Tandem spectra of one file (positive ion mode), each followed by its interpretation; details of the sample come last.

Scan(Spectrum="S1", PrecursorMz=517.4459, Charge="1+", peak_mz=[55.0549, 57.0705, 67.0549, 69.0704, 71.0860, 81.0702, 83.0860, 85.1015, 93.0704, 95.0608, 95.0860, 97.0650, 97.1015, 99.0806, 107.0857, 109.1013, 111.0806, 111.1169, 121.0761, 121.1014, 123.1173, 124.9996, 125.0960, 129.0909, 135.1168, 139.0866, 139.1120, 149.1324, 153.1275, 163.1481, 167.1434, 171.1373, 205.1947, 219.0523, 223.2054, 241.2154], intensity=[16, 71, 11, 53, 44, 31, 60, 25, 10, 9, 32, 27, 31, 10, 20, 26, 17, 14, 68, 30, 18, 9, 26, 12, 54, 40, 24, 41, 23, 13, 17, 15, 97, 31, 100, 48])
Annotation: Ion formula C30H61O6+; adduct and structure open. It comes off at 309 s.
Peak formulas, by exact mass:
- 55.0549 C4H7+
- 57.0705 C4H9+
- 67.0549 C5H7+
- 69.0704 C5H9+
- 71.0860 C5H11+
- 81.0702 C6H9+
- 83.0860 C6H11+
- 85.1015 C6H13+
- 93.0704 C7H9+
- 95.0860 C7H11+
- 97.0650 C6H9O+
- 97.1015 C7H13+
- 99.0806 C6H11O+
- 107.0857 C8H11+
- 109.1013 C8H13+
- 111.0806 C7H11O+
- 111.1169 C8H15+
- 121.1014 C9H13+
- 123.1173 C9H15+
- 125.0960 C8H13O+
- 129.0909 C7H13O2+
- 135.1168 C10H15+
- 139.1120 C9H15O+
- 149.1324 C11H17+
- 153.1275 C10H17O+
- 163.1481 C12H19+
- 167.1434 C11H19O+
- 205.1947 C15H25+
- 223.2054 C15H27O+

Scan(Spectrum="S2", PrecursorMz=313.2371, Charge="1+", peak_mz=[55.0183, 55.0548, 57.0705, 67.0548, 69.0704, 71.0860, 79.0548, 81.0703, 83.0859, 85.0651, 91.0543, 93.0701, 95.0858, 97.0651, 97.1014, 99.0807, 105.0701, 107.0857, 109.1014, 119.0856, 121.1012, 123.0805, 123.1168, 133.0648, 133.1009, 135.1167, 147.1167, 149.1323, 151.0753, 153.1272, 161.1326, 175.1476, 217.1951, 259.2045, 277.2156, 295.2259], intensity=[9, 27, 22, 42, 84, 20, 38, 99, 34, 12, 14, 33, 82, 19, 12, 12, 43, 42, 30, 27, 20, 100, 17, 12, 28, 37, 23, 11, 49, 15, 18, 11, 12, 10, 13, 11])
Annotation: Ion formula C18H33O4+; adduct and structure open. It comes off at 310 s.
Structure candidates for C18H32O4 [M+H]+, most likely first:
- dimethyl hexadec-2-enedioate, COC(=O)C=CCCCCCCCCCCCCC(=O)OC, p=26%
- other, p=74%
Peak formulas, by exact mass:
- 55.0183 C3H3O+
- 55.0548 C4H7+
- 57.0705 C4H9+
- 67.0548 C5H7+
- 69.0704 C5H9+
- 71.0860 C5H11+
- 79.0548 C6H7+
- 81.0703 C6H9+
- 83.0859 C6H11+
- 85.0651 C5H9O+
- 91.0543 C7H7+
- 93.0701 C7H9+
- 95.0858 C7H11+
- 97.0651 C6H9O+
- 97.1014 C7H13+
- 99.0807 C6H11O+
- 105.0701 C8H9+
- 107.0857 C8H11+
- 109.1014 C8H13+
- 119.0856 C9H11+ loss of C9H22O4
- 121.1012 C9H13+ loss of C9H20O4
- 123.0805 C8H11O+ loss of C10H22O3
- 123.1168 C9H15+ loss of C9H18O4
- 133.0648 C9H9O+ loss of C9H24O3
- 133.1009 C10H13+ loss of C8H20O4
- 135.1167 C10H15+ loss of C8H18O4
- 147.1167 C11H15+ loss of C7H18O4
- 149.1323 C11H17+ loss of C7H16O4
- 151.0753 C9H11O2+ loss of C9H22O2
- 153.1272 C10H17O+ loss of C8H16O3
- 161.1326 C12H17+ loss of C6H16O4
- 217.1951 C16H25+ loss of C2H8O4

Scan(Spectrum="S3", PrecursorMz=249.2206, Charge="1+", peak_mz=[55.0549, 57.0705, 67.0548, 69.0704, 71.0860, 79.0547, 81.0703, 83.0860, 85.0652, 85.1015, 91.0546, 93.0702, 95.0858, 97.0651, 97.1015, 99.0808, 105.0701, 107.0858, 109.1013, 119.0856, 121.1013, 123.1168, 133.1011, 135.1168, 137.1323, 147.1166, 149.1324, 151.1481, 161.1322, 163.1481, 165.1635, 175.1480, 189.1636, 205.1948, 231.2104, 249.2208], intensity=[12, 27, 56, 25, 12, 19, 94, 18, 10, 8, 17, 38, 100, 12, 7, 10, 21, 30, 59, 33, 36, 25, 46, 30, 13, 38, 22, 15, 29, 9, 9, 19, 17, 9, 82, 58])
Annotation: Ion formula C17H29O+; adduct and structure open. It comes off at 311 s.
Peak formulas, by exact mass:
- 55.0549 C4H7+ loss of C13H22O
- 57.0705 C4H9+ loss of C13H20O
- 67.0548 C5H7+ loss of C12H22O
- 69.0704 C5H9+ loss of C12H20O
- 71.0860 C5H11+ loss of C12H18O
- 79.0547 C6H7+ loss of C11H22O
- 81.0703 C6H9+ loss of C11H20O
- 83.0860 C6H11+ loss of C11H18O
- 85.0652 C5H9O+ loss of C12H20
- 85.1015 C6H13+ loss of C11H16O
- 91.0546 C7H7+ loss of C10H22O
- 93.0702 C7H9+ loss of C10H20O
- 95.0858 C7H11+ loss of C10H18O
- 97.0651 C6H9O+ loss of C11H20
- 97.1015 C7H13+ loss of C10H16O
- 99.0808 C6H11O+ loss of C11H18
- 105.0701 C8H9+ loss of C9H20O
- 107.0858 C8H11+ loss of C9H18O
- 109.1013 C8H13+ loss of C9H16O
- 119.0856 C9H11+ loss of C8H18O
- 121.1013 C9H13+ loss of C8H16O
- 123.1168 C9H15+ loss of C8H14O
- 133.1011 C10H13+ loss of C7H16O
- 135.1168 C10H15+ loss of C7H14O
- 137.1323 C10H17+ loss of C7H12O
- 147.1166 C11H15+ loss of C6H14O
- 149.1324 C11H17+ loss of C6H12O
- 151.1481 C11H19+ loss of C6H10O
- 161.1322 C12H17+ loss of C5H12O
- 163.1481 C12H19+ loss of C5H10O
- 165.1635 C12H21+ loss of C5H8O
- 175.1480 C13H19+ loss of C4H10O
- 189.1636 C14H21+ loss of C3H8O
- 205.1948 C15H25+ loss of C2H4O
- 231.2104 C17H27+ loss of H2O
- 249.2208 C17H29O+ precursor

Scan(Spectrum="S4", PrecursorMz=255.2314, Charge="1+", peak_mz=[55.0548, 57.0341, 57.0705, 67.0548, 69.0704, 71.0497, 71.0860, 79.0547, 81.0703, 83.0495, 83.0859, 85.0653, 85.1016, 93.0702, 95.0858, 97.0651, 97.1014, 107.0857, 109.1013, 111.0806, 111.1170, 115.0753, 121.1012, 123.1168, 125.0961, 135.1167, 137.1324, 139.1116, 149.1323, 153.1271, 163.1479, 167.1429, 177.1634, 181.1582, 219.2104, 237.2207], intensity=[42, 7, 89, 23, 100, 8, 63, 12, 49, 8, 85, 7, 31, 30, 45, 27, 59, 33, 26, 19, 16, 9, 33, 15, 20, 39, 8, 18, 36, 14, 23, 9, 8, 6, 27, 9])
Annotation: Ion formula C16H31O2+; adduct and structure open. It comes off at 312 s.
Peak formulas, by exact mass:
- 55.0548 C4H7+
- 57.0341 C3H5O+ loss of C13H26O
- 57.0705 C4H9+ loss of C12H22O2
- 67.0548 C5H7+ loss of C11H24O2
- 69.0704 C5H9+ loss of C11H22O2
- 71.0497 C4H7O+ loss of C12H24O
- 71.0860 C5H11+ loss of C11H20O2
- 79.0547 C6H7+ loss of C10H24O2
- 81.0703 C6H9+ loss of C10H22O2
- 83.0495 C5H7O+ loss of C11H24O
- 83.0859 C6H11+ loss of C10H20O2
- 85.0653 C5H9O+ loss of C11H22O
- 85.1016 C6H13+ loss of C10H18O2
- 93.0702 C7H9+ loss of C9H22O2
- 95.0858 C7H11+ loss of C9H20O2
- 97.0651 C6H9O+ loss of C10H22O
- 97.1014 C7H13+ loss of C9H18O2
- 107.0857 C8H11+ loss of C8H20O2
- 109.1013 C8H13+ loss of C8H18O2
- 111.0806 C7H11O+ loss of C9H20O
- 111.1170 C8H15+ loss of C8H16O2
- 115.0753 C6H11O2+ loss of C10H20
- 121.1012 C9H13+ loss of C7H18O2
- 123.1168 C9H15+ loss of C7H16O2
- 125.0961 C8H13O+ loss of C8H18O
- 135.1167 C10H15+ loss of C6H16O2
- 137.1324 C10H17+ loss of C6H14O2
- 139.1116 C9H15O+ loss of C7H16O
- 153.1271 C10H17O+ loss of C6H14O
- 167.1429 C11H19O+ loss of C5H12O
- 177.1634 C13H21+ loss of C3H10O2
- 181.1582 C12H21O+ loss of C4H10O
- 219.2104 C16H27+ loss of 2 H2O

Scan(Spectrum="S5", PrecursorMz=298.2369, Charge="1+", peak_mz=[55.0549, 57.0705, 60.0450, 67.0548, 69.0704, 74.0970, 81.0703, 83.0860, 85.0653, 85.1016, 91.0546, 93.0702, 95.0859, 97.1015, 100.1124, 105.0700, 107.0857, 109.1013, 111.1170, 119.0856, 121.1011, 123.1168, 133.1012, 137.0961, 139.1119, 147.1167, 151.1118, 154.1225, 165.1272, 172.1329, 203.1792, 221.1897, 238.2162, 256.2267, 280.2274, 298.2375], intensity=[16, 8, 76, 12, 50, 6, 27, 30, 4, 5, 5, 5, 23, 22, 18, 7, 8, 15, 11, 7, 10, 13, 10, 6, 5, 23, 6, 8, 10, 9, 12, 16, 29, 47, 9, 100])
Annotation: Ion formula C17H32NO3+; adduct and structure open. It comes off at 316 s.
Peak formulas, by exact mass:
- 55.0549 C4H7+
- 57.0705 C4H9+
- 60.0450 C2H6NO+
- 67.0548 C5H7+
- 69.0704 C5H9+
- 74.0970 C4H12N+
- 81.0703 C6H9+
- 83.0860 C6H11+
- 85.0653 C5H9O+
- 85.1016 C6H13+
- 91.0546 C7H7+
- 93.0702 C7H9+
- 95.0859 C7H11+
- 97.1015 C7H13+
- 100.1124 C6H14N+ loss of C11H18O3
- 105.0700 C8H9+ loss of C9H23NO3
- 107.0857 C8H11+ loss of C9H21NO3
- 109.1013 C8H13+ loss of C9H19NO3
- 111.1170 C8H15+ loss of C9H17NO3
- 119.0856 C9H11+ loss of C8H21NO3
- 121.1011 C9H13+ loss of C8H19NO3
- 123.1168 C9H15+ loss of C8H17NO3
- 133.1012 C10H13+ loss of C7H19NO3
- 137.0961 C9H13O+ loss of C8H19NO2
- 139.1119 C9H15O+ loss of C8H17NO2
- 147.1167 C11H15+ loss of C6H17NO3
- 151.1118 C10H15O+ loss of C7H17NO2
- 154.1225 C9H16NO+ loss of C8H16O2
- 165.1272 C11H17O+ loss of C6H15NO2
- 172.1329 C9H18NO2+ loss of C8H14O
- 203.1792 C15H23+ loss of C2H9NO3
- 221.1897 C15H25O+ loss of C2H7NO2
- 238.2162 C15H28NO+ loss of C2H4O2
- 256.2267 C15H30NO2+ loss of C2H2O
- 280.2274 C17H30NO2+ loss of H2O
- 298.2375 C17H32NO3+ precursor

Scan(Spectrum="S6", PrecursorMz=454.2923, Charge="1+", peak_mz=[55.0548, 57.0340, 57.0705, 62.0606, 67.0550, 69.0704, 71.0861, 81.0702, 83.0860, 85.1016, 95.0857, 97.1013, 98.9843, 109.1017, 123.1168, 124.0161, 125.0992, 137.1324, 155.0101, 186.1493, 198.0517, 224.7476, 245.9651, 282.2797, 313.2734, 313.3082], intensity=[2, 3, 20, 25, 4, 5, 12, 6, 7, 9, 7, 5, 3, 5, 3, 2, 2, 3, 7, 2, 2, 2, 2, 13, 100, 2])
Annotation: LPE 16:0, C21H44NO7P, [M+H]+; lysophosphatidylethanolamine by its class-specific fragments. The spectrum gives chain length, not branching or attachment site. It comes off at 317 s.
Peak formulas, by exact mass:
- 57.0705 C4H9+
- 62.0606 C2H8NO+
- 67.0550 C5H7+
- 69.0704 C5H9+
- 71.0861 C5H11+
- 81.0702 C6H9+
- 83.0860 C6H11+
- 85.1016 C6H13+
- 95.0857 C7H11+
- 97.1013 C7H13+
- 109.1017 C8H13+
- 155.0101 C3H8O5P+
- 282.2797 C18H36NO+ loss of C3H9O6P
- 313.2734 C19H37O3+ loss of C2H8NO4P

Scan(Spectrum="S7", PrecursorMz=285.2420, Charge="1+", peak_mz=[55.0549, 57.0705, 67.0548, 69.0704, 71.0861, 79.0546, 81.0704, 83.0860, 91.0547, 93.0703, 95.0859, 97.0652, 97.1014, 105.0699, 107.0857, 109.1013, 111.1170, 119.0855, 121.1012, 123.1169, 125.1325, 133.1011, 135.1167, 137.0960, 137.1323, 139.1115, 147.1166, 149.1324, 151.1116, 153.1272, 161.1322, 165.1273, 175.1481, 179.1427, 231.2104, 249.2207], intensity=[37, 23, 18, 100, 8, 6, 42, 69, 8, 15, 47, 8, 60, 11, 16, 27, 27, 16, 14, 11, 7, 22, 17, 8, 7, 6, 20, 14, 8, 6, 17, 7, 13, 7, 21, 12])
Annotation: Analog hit: Methyl 12-hydroxyoctadecanoate | CCCCCCC(O)CCCCCCCCCCC(=O)OC | [M+H]+ | delta -30.0470 | -C2H6. Likely C17H32O3, observed as [M+H]+. The link is tentative. It comes off at 322 s.
Peak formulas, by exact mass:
- 55.0549 C4H7+
- 57.0705 C4H9+
- 67.0548 C5H7+
- 69.0704 C5H9+
- 71.0861 C5H11+
- 79.0546 C6H7+
- 81.0704 C6H9+
- 83.0860 C6H11+
- 91.0547 C7H7+ loss of C10H26O3
- 93.0703 C7H9+ loss of C10H24O3
- 95.0859 C7H11+ loss of C10H22O3
- 97.0652 C6H9O+ loss of C11H24O2
- 97.1014 C7H13+ loss of C10H20O3
- 105.0699 C8H9+ loss of C9H24O3
- 107.0857 C8H11+ loss of C9H22O3
- 109.1013 C8H13+ loss of C9H20O3
- 111.1170 C8H15+ loss of C9H18O3
- 119.0855 C9H11+ loss of C8H22O3
- 121.1012 C9H13+ loss of C8H20O3
- 123.1169 C9H15+ loss of C8H18O3
- 125.1325 C9H17+ loss of C8H16O3
- 133.1011 C10H13+ loss of C7H20O3
- 135.1167 C10H15+ loss of C7H18O3
- 137.0960 C9H13O+ loss of C8H20O2
- 137.1323 C10H17+ loss of C7H16O3
- 139.1115 C9H15O+ loss of C8H18O2
- 147.1166 C11H15+ loss of C6H18O3
- 149.1324 C11H17+ loss of C6H16O3
- 151.1116 C10H15O+ loss of C7H18O2
- 153.1272 C10H17O+ loss of C7H16O2

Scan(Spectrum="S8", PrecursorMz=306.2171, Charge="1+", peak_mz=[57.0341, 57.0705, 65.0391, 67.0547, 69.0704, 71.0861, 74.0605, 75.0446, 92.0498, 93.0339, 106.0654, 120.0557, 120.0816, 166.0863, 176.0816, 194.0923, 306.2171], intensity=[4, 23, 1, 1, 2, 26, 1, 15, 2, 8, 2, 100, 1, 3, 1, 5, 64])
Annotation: C17H28N3O2+; most likely C17H27N3O2 as [M+H]+. No structure assigned. Class: Benzotriazoles. It comes off at 323 s.
Structure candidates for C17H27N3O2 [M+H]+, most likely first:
- CCCCC(CC)COCC(O)Cn1nnc2ccccc21 (in silico), p=15%
- other, p=85%
Peak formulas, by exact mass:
- 57.0705 C4H9+
- 71.0861 C5H11+
- 75.0446 C3H7O2+
- 93.0339 C6H5O+
- 120.0557 C6H6N3+ loss of C11H22O2
- 194.0923 C9H12N3O2+ loss of C8H16
- 306.2171 C17H28N3O2+ precursor

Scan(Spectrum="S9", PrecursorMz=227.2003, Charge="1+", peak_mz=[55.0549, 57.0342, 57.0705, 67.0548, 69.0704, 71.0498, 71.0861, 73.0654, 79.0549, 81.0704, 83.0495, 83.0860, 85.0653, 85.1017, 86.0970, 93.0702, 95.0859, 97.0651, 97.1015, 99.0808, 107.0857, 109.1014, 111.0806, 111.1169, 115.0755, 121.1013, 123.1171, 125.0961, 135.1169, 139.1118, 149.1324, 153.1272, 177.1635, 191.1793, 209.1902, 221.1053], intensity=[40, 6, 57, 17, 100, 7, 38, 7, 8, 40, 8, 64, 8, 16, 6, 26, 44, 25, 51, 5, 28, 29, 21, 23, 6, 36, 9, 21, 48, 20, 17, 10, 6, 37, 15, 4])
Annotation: Ion formula C14H27O2+; adduct and structure open. It comes off at 324 s.
Peak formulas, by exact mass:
- 55.0549 C4H7+ loss of C10H20O2
- 57.0342 C3H5O+ loss of C11H22O
- 57.0705 C4H9+ loss of C10H18O2
- 67.0548 C5H7+ loss of C9H20O2
- 69.0704 C5H9+ loss of C9H18O2
- 71.0498 C4H7O+ loss of C10H20O
- 71.0861 C5H11+ loss of C9H16O2
- 73.0654 C4H9O+ loss of C10H18O
- 79.0549 C6H7+ loss of C8H20O2
- 81.0704 C6H9+ loss of C8H18O2
- 83.0495 C5H7O+ loss of C9H20O
- 83.0860 C6H11+ loss of C8H16O2
- 85.0653 C5H9O+ loss of C9H18O
- 85.1017 C6H13+ loss of C8H14O2
- 93.0702 C7H9+ loss of C7H18O2
- 95.0859 C7H11+ loss of C7H16O2
- 97.0651 C6H9O+ loss of C8H18O
- 97.1015 C7H13+ loss of C7H14O2
- 99.0808 C6H11O+ loss of C8H16O
- 107.0857 C8H11+ loss of C6H16O2
- 109.1014 C8H13+ loss of C6H14O2
- 111.0806 C7H11O+ loss of C7H16O
- 111.1169 C8H15+ loss of C6H12O2
- 115.0755 C6H11O2+ loss of C8H16
- 121.1013 C9H13+ loss of C5H14O2
- 123.1171 C9H15+ loss of C5H12O2
- 125.0961 C8H13O+ loss of C6H14O
- 139.1118 C9H15O+ loss of C5H12O
- 149.1324 C11H17+ loss of C3H10O2
- 153.1272 C10H17O+ loss of C4H10O
- 177.1635 C13H21+ loss of CH6O2
- 191.1793 C14H23+ loss of 2 H2O
- 209.1902 C14H25O+ loss of H2O

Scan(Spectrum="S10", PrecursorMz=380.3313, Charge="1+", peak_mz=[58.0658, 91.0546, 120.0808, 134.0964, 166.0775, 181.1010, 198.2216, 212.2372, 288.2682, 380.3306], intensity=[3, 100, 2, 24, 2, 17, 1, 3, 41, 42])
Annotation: C27H42N+; most likely C27H42N as [M]+. No structure assigned. Class: Benzene and substituted derivatives. It comes off at 325 s.
Structure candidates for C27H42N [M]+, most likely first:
- dibenzyl-dodecyl-methylazanium, CCCCCCCCCCCC[N+](C)(Cc1ccccc1)Cc1ccccc1, p=48%
- other, p=52%
Peak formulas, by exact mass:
- 91.0546 C7H7+
- 134.0964 C9H12N+
- 181.1010 C14H13+ loss of C13H29N
- 380.3306 C27H42N+ precursor

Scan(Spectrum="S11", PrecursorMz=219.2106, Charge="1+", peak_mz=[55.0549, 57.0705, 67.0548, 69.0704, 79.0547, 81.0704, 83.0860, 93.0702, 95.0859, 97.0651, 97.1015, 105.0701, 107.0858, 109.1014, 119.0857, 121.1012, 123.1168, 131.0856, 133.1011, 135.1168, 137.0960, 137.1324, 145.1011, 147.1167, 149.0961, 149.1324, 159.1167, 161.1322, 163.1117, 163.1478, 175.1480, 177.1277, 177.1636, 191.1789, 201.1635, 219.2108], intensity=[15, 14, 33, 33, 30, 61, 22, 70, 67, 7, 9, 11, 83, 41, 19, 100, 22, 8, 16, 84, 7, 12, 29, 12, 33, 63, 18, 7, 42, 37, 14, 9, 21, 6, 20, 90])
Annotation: Ion formula C16H27+; adduct and structure open. It comes off at 326 s.
Peak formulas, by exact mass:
- 55.0549 C4H7+ loss of C12H20
- 57.0705 C4H9+ loss of C12H18
- 67.0548 C5H7+ loss of C11H20
- 69.0704 C5H9+ loss of C11H18
- 79.0547 C6H7+ loss of C10H20
- 81.0704 C6H9+ loss of C10H18
- 83.0860 C6H11+ loss of C10H16
- 93.0702 C7H9+ loss of C9H18
- 95.0859 C7H11+ loss of C9H16
- 97.1015 C7H13+ loss of C9H14
- 105.0701 C8H9+ loss of C8H18
- 107.0858 C8H11+ loss of C8H16
- 109.1014 C8H13+ loss of C8H14
- 119.0857 C9H11+ loss of C7H16
- 121.1012 C9H13+ loss of C7H14
- 123.1168 C9H15+ loss of C7H12
- 133.1011 C10H13+ loss of C6H14
- 135.1168 C10H15+ loss of C6H12
- 137.1324 C10H17+ loss of C6H10
- 147.1167 C11H15+ loss of C5H12
- 149.1324 C11H17+ loss of C5H10
- 161.1322 C12H17+ loss of C4H10
- 163.1478 C12H19+ loss of C4H8
- 175.1480 C13H19+ loss of C3H8
- 177.1636 C13H21+ loss of C3H6
- 191.1789 C14H23+ loss of C2H4
- 219.2108 C16H27+ precursor

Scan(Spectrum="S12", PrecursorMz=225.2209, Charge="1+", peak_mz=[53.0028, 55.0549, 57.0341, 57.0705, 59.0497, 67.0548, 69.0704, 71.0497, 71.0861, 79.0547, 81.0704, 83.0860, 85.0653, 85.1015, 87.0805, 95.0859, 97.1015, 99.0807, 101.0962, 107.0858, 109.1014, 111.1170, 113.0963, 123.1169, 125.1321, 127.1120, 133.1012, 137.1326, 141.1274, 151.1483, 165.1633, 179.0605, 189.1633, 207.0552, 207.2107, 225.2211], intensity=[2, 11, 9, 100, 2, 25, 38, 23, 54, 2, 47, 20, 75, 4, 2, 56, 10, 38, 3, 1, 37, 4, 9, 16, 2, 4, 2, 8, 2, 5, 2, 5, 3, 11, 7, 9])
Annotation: Ion formula C15H29O+; adduct and structure open. It comes off at 329 s.
Peak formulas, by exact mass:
- 55.0549 C4H7+ loss of C11H22O
- 57.0341 C3H5O+ loss of C12H24
- 57.0705 C4H9+ loss of C11H20O
- 67.0548 C5H7+ loss of C10H22O
- 69.0704 C5H9+ loss of C10H20O
- 71.0497 C4H7O+ loss of C11H22
- 71.0861 C5H11+ loss of C10H18O
- 81.0704 C6H9+ loss of C9H20O
- 83.0860 C6H11+ loss of C9H18O
- 85.0653 C5H9O+ loss of C10H20
- 85.1015 C6H13+ loss of C9H16O
- 95.0859 C7H11+ loss of C8H18O
- 97.1015 C7H13+ loss of C8H16O
- 99.0807 C6H11O+ loss of C9H18
- 109.1014 C8H13+ loss of C7H16O
- 111.1170 C8H15+ loss of C7H14O
- 113.0963 C7H13O+ loss of C8H16
- 123.1169 C9H15+ loss of C6H14O
- 127.1120 C8H15O+ loss of C7H14
- 137.1326 C10H17+ loss of C5H12O
- 151.1483 C11H19+ loss of C4H10O
- 207.2107 C15H27+ loss of H2O
- 225.2211 C15H29O+ precursor

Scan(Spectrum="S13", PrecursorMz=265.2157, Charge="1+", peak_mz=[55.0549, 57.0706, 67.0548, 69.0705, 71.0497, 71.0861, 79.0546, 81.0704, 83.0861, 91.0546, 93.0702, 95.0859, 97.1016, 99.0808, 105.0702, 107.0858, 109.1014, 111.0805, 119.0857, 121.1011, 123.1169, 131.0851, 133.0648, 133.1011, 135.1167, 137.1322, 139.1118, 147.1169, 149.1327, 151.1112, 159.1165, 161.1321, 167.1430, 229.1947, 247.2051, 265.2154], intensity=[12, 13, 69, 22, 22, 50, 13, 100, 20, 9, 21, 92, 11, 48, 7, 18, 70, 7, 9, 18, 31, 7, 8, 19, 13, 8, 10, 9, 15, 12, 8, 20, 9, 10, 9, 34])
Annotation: Ion formula C17H29O2+; adduct and structure open. Class: Fatty Acyls. It comes off at 329 s.
Peak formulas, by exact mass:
- 55.0549 C4H7+
- 57.0706 C4H9+
- 67.0548 C5H7+ loss of C12H22O2
- 69.0705 C5H9+ loss of C12H20O2
- 71.0497 C4H7O+ loss of C13H22O
- 71.0861 C5H11+ loss of C12H18O2
- 79.0546 C6H7+ loss of C11H22O2
- 81.0704 C6H9+ loss of C11H20O2
- 83.0861 C6H11+ loss of C11H18O2
- 91.0546 C7H7+ loss of C10H22O2
- 93.0702 C7H9+ loss of C10H20O2
- 95.0859 C7H11+ loss of C10H18O2
- 97.1016 C7H13+ loss of C10H16O2
- 99.0808 C6H11O+ loss of C11H18O
- 105.0702 C8H9+ loss of C9H20O2
- 107.0858 C8H11+ loss of C9H18O2
- 109.1014 C8H13+ loss of C9H16O2
- 111.0805 C7H11O+ loss of C10H18O
- 119.0857 C9H11+ loss of C8H18O2
- 121.1011 C9H13+ loss of C8H16O2
- 123.1169 C9H15+ loss of C8H14O2
- 131.0851 C10H11+ loss of C7H18O2
- 133.0648 C9H9O+ loss of C8H20O
- 133.1011 C10H13+ loss of C7H16O2
- 135.1167 C10H15+ loss of C7H14O2
- 137.1322 C10H17+ loss of C7H12O2
- 139.1118 C9H15O+ loss of C8H14O
- 147.1169 C11H15+ loss of C6H14O2
- 149.1327 C11H17+ loss of C6H12O2
- 151.1112 C10H15O+ loss of C7H14O
- 161.1321 C12H17+ loss of C5H12O2
- 167.1430 C11H19O+ loss of C6H10O
- 229.1947 C17H25+ loss of 2 H2O
- 265.2154 C17H29O2+ precursor

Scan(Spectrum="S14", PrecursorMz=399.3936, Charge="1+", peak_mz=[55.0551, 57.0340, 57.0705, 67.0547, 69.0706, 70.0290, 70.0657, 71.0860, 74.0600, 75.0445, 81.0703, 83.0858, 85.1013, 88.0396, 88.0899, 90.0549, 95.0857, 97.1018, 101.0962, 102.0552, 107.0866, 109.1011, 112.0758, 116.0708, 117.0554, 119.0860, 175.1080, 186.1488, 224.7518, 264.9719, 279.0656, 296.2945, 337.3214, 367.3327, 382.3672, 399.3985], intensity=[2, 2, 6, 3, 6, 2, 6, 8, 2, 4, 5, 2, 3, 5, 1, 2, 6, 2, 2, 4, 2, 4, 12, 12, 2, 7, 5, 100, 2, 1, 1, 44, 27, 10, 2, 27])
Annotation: Formula C24H50N2O2 ([M+H]+), rings plus double bonds: 1. No structure assigned. It comes off at 329 s.
Peak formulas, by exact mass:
- 57.0705 C4H9+
- 69.0706 C5H9+
- 70.0657 C4H8N+
- 71.0860 C5H11+
- 81.0703 C6H9+
- 88.0396 C3H6NO2+
- 95.0857 C7H11+
- 112.0758 C6H10NO+
- 116.0708 C5H10NO2+
- 119.0860 C9H11+
- 186.1488 C10H20NO2+
- 296.2945 C19H38NO+ loss of C5H13NO
- 337.3214 C21H41N2O+ loss of C3H10O
- 399.3985 C24H51N2O2+ precursor

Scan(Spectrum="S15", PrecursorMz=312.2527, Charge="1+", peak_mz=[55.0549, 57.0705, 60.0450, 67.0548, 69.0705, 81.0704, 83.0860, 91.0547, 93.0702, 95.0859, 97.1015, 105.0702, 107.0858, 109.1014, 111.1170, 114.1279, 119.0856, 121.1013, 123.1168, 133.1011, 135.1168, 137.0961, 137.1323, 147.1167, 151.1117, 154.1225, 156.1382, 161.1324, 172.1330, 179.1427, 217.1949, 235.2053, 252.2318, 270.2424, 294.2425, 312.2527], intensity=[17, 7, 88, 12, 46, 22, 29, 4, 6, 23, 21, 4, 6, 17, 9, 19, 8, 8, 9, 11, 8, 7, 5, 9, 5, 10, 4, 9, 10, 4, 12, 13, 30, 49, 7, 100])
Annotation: Ion formula C18H34NO3+; adduct and structure open. It comes off at 330 s.
Peak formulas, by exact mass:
- 55.0549 C4H7+
- 57.0705 C4H9+
- 60.0450 C2H6NO+
- 67.0548 C5H7+
- 69.0705 C5H9+
- 81.0704 C6H9+
- 83.0860 C6H11+
- 91.0547 C7H7+
- 93.0702 C7H9+
- 95.0859 C7H11+
- 97.1015 C7H13+
- 105.0702 C8H9+
- 107.0858 C8H11+
- 109.1014 C8H13+
- 111.1170 C8H15+
- 114.1279 C7H16N+ loss of C11H18O3
- 119.0856 C9H11+ loss of C9H23NO3
- 121.1013 C9H13+ loss of C9H21NO3
- 123.1168 C9H15+ loss of C9H19NO3
- 133.1011 C10H13+ loss of C8H21NO3
- 135.1168 C10H15+ loss of C8H19NO3
- 137.0961 C9H13O+ loss of C9H21NO2
- 137.1323 C10H17+ loss of C8H17NO3
- 147.1167 C11H15+ loss of C7H19NO3
- 151.1117 C10H15O+ loss of C8H19NO2
- 154.1225 C9H16NO+ loss of C9H18O2
- 156.1382 C9H18NO+ loss of C9H16O2
- 161.1324 C12H17+ loss of C6H17NO3
- 172.1330 C9H18NO2+ loss of C9H16O
- 179.1427 C12H19O+ loss of C6H15NO2
- 217.1949 C16H25+ loss of C2H9NO3
- 235.2053 C16H27O+ loss of C2H7NO2
- 252.2318 C16H30NO+ loss of C2H4O2
- 270.2424 C16H32NO2+ loss of C2H2O
- 294.2425 C18H32NO2+ loss of H2O
- 312.2527 C18H34NO3+ precursor

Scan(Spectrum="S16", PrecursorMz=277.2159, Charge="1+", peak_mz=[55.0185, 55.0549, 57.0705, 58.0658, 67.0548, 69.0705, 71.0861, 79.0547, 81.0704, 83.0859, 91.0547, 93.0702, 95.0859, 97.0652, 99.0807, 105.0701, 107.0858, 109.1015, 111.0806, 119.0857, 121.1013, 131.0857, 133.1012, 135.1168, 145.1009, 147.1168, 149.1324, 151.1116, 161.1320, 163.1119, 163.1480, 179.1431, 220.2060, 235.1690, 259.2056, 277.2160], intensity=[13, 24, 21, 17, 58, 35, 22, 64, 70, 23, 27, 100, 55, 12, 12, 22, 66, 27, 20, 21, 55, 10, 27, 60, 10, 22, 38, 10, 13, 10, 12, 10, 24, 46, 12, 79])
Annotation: Ion formula C18H29O2+; adduct and structure open. It comes off at 332 s.
Peak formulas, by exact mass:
- 55.0185 C3H3O+
- 55.0549 C4H7+
- 57.0705 C4H9+
- 67.0548 C5H7+
- 69.0705 C5H9+
- 71.0861 C5H11+
- 79.0547 C6H7+ loss of C12H22O2
- 81.0704 C6H9+ loss of C12H20O2
- 83.0859 C6H11+ loss of C12H18O2
- 91.0547 C7H7+ loss of C11H22O2
- 93.0702 C7H9+ loss of C11H20O2
- 95.0859 C7H11+ loss of C11H18O2
- 97.0652 C6H9O+ loss of C12H20O
- 99.0807 C6H11O+ loss of C12H18O
- 105.0701 C8H9+ loss of C10H20O2
- 107.0858 C8H11+ loss of C10H18O2
- 109.1015 C8H13+ loss of C10H16O2
- 111.0806 C7H11O+ loss of C11H18O
- 119.0857 C9H11+ loss of C9H18O2
- 121.1013 C9H13+ loss of C9H16O2
- 131.0857 C10H11+ loss of C8H18O2
- 133.1012 C10H13+ loss of C8H16O2
- 135.1168 C10H15+ loss of C8H14O2
- 145.1009 C11H13+ loss of C7H16O2
- 147.1168 C11H15+ loss of C7H14O2
- 149.1324 C11H17+ loss of C7H12O2
- 151.1116 C10H15O+ loss of C8H14O
- 161.1320 C12H17+ loss of C6H12O2
- 163.1119 C11H15O+ loss of C7H14O
- 163.1480 C12H19+ loss of C6H10O2
- 179.1431 C12H19O+ loss of C6H10O
- 235.1690 C15H23O2+ loss of C3H6
- 259.2056 C18H27O+ loss of H2O
- 277.2160 C18H29O2+ precursor

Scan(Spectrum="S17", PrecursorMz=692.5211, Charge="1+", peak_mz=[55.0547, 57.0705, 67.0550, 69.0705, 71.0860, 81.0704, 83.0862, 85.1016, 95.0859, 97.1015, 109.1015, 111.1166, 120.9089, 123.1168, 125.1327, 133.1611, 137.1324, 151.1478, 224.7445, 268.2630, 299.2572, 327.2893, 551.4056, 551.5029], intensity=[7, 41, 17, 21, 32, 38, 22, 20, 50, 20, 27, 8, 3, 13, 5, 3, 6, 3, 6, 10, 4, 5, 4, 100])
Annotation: phosphatidylethanolamine; PE 32:0; C37H74NO8P; [M+H]+. Only the total of carbons and double bonds is known. It comes off at 333 s.
Peak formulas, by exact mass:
- 55.0547 C4H7+
- 57.0705 C4H9+
- 67.0550 C5H7+
- 69.0705 C5H9+
- 71.0860 C5H11+
- 81.0704 C6H9+
- 83.0862 C6H11+
- 85.1016 C6H13+
- 95.0859 C7H11+
- 97.1015 C7H13+
- 109.1015 C8H13+
- 111.1166 C8H15+
- 123.1168 C9H15+
- 125.1327 C9H17+
- 137.1324 C10H17+
- 327.2893 C20H39O3+
- 551.5029 C35H67O4+ loss of C2H8NO4P

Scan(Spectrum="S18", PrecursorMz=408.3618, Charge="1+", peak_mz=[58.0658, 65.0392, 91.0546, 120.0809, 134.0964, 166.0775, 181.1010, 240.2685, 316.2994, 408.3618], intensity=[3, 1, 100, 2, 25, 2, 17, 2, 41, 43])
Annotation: C29H46N+; most likely C29H46N as [M]+. No structure assigned. It comes off at 333 s.
Structure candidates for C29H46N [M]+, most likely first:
- CCCCCCCCCCCCCC[N+](C)(Cc1ccccc1)Cc1ccccc1 (in silico), p=17%
- other, p=83%
Peak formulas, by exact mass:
- 91.0546 C7H7+
- 134.0964 C9H12N+
- 181.1010 C14H13+
- 408.3618 C29H46N+ precursor

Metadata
Source: Streptomyces sp.
Mass spectrometer: Q Exactive HF
Data set: Tuebingen Natural Product discover Class
